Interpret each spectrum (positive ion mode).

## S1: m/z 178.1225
Very strong (60-100%): [178.1225 [precursor]]
Strong (25-60%): [119.0492 [C8H7O+ (C3H9N lost)]]
Medium (5-25%): [58.0655 [C3H8N+] / 91.0541 [C7H7+ (C4H9NO lost)] / 120.0441 [C7H6NO+ (C4H10 lost)] / 136.0756 [C8H10NO+ (C3H6 lost)]]
Weak (0-5%): [120.0522 / 124.0503 / 128.9509 / 136.0623 / 136.0853 / 138.0545 / 146.9606 / 160.0764]
Identity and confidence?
Composition C11H16NO+; not identified further. tR 4.8 min.
Candidates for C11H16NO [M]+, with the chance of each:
- (2-formylphenyl)methyl-trimethylazanium, C[N+](C)(C)Cc1ccccc1C=O 24%
- trimethyl(phenacyl)azanium, C[N+](C)(C)CC(=O)c1ccccc1 14%
- (3-formylphenyl)methyl-trimethylazanium, C[N+](C)(C)Cc1cccc(C=O)c1 10%
- (4-formylphenyl)methyl-trimethylazanium, C[N+](C)(C)Cc1ccc(C=O)cc1 6%
- other 46%

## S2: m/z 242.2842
Very strong (60-100%): [242.2842 [precursor]]
Strong (25-60%): [57.0704 [C4H9+] / 71.0858 [C5H11+]]
Medium (5-25%): [85.1011 [C6H13+] / 90.9767 / 201.9905]
Weak (0-5%): [158.9642 / 160.9655 / 178.9745]
Annotation?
Composition C16H36N+; not identified further. Class: Organonitrogen compounds. tR 5.1 min.

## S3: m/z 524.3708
Very strong (60-100%): [184.0733 [C5H15NO4P+]]
Strong (25-60%): [104.1070 [C5H14NO+]]
Medium (5-25%): [86.0965 [C5H12N+] / 185.0769 / 524.3705 [precursor]]
What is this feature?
Fragments are those of a lysophosphatidylcholine. Mass fits LPC 18:0, C26H54NO7P, as [M+H]+. tR 5.3 min.

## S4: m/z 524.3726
Very strong (60-100%): [104.1071 [C5H14NO+] / 184.0734 [C5H15NO4P+]]
Medium (5-25%): [86.0964 [C5H12N+] / 124.9993 [C2H6O4P+] / 524.3801]
Weak (0-5%): [89.0597]
What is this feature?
Lipid: LPC 18:0 (C26H54NO7P, [M+H]+). tR 5.6 min.

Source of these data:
Organism or sample type: Rattus norvegicus
Instrument: Q Exactive
Preparation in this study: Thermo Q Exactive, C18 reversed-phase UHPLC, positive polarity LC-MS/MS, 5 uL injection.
Run details: material: plasma; method: C18 RP-UHPLC, Q Exactive, positive mode
Keywords: Urine, Plasma, metabolomics
